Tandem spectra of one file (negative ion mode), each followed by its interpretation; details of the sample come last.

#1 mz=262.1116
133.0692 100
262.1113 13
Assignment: Likely formula C11H21NO4S ([M-H]-, ion C11H20NO4S-). Class: Carboxylic acids and derivatives. Energy setting: 27.5.
Fragment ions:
133.0692: C6H13OS-
262.1113: C11H20NO4S- (precursor)

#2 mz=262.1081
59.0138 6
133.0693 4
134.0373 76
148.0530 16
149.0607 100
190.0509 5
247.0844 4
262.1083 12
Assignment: Tentative composition C14H16NO4-. Energy setting: 27.5.
Fragment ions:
59.0138: C2H3O2-
134.0373: C8H6O2-•
148.0530: C9H8O2-•
149.0607: C9H9O2-
190.0509: C10H8NO3-
262.1083: C14H16NO4- (precursor)

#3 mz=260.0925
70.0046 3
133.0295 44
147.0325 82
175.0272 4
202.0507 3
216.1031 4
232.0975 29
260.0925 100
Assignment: Likely formula C14H15NO4 ([M-H]-, ion C14H14NO4-). Energy setting: 27.5.
Fragment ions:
133.0295: C8H5O2-
147.0325: C8H5NO2-•
202.0507: C11H8NO3-
216.1031: C13H14NO2-
232.0975: C13H14NO3-
260.0925: C14H14NO4- (precursor)

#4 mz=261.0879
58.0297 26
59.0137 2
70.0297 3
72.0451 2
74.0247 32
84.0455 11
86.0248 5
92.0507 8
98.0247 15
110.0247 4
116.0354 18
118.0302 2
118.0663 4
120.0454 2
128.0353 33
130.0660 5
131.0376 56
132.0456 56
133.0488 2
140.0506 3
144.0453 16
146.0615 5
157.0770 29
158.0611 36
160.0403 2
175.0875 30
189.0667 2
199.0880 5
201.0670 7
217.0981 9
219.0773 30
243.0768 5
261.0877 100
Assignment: Ion formula C13H13N2O4-; adduct and structure open. Class: Carboxylic acids and derivatives. Energy setting: 27.5.
Fragment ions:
58.0297: C2H4NO-
70.0297: C3H4NO-
72.0451: C3H6NO-
74.0247: C2H4NO2-
84.0455: C4H6NO-
86.0248: C3H4NO2-
92.0507: C6H6N-
98.0247: C4H4NO2-
110.0247: C5H4NO2-
116.0354: C4H6NO3-
118.0663: C8H8N-
120.0454: C7H6NO-
128.0353: C5H6NO3-
130.0660: C9H8N-
131.0376: C8H5NO-•
132.0456: C8H6NO-
140.0506: C10H6N-
144.0453: C9H6NO-
146.0615: C9H8NO-
157.0770: C10H9N2-
158.0611: C10H8NO-
175.0875: C10H11N2O-
199.0880: C12H11N2O-
201.0670: C11H9N2O2-
217.0981: C12H13N2O2-
219.0773: C11H11N2O3-
261.0877: C13H13N2O4- (precursor)

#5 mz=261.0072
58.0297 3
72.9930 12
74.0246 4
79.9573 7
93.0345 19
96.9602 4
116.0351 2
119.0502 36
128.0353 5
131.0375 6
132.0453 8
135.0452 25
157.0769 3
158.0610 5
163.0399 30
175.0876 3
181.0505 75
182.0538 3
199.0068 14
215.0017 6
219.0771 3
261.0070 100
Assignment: Ion formula C9H9O7S-; adduct and structure open. Energy setting: 27.5.
Fragment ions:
72.9930: C2HO3-
93.0345: C6H5O-
96.9602: HO4S-
119.0502: C8H7O-
135.0452: C8H7O2-
163.0399: C9H7O3-
181.0505: C9H9O4-
199.0068: C8H7O4S-
215.0017: C8H7O5S-
261.0070: C9H9O7S- (precursor)

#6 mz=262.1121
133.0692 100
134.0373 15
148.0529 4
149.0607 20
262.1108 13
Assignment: Likely formula C11H21NO4S ([M-H]-, ion C11H20NO4S-). Class: Carboxylic acids and derivatives. Energy setting: 27.5.
Fragment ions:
133.0692: C6H13OS-
134.0373: C8H6O2-•
149.0607: C9H9O2-
262.1108: C11H20NO4S- (precursor)

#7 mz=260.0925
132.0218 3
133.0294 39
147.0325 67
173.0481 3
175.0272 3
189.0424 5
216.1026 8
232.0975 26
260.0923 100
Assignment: Likely formula C14H15NO4 ([M-H]-, ion C14H14NO4-). Energy setting: 27.5.
Fragment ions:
133.0294: C8H5O2-
147.0325: C8H5NO2-•
216.1026: C13H14NO2-
232.0975: C13H14NO3-
260.0923: C14H14NO4- (precursor)

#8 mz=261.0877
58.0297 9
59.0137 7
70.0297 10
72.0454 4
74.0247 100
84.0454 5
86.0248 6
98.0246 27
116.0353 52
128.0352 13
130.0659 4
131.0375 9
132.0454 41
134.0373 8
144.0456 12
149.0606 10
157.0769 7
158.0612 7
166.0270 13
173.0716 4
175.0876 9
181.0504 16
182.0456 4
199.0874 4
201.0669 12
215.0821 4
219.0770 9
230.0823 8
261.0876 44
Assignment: Ion formula C13H13N2O4-; adduct and structure open. Energy setting: 27.5.
Fragment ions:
58.0297: C2H4NO-
59.0137: C2H3O2-
70.0297: C3H4NO-
72.0454: C3H6NO-
74.0247: C2H4NO2-
84.0454: C4H6NO-
86.0248: C3H4NO2-
98.0246: C4H4NO2-
116.0353: C4H6NO3-
128.0352: C5H6NO3-
130.0659: C9H8N-
132.0454: C8H6NO-
144.0456: C9H6NO-
149.0606: C9H9O2-
157.0769: C10H9N2-
158.0612: C10H8NO-
166.0270: C8H6O4-•
175.0876: C10H11N2O-
181.0504: C9H9O4-
201.0669: C11H9N2O2-
215.0821: C12H11N2O2-
261.0876: C13H13N2O4- (precursor)

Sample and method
Organism listed for the study: Bassia scoparia
Mass spectrometer: Q Exactive
Data set: Reference metabolome of Bassia scoparia, several tissues, redundant spectra removed
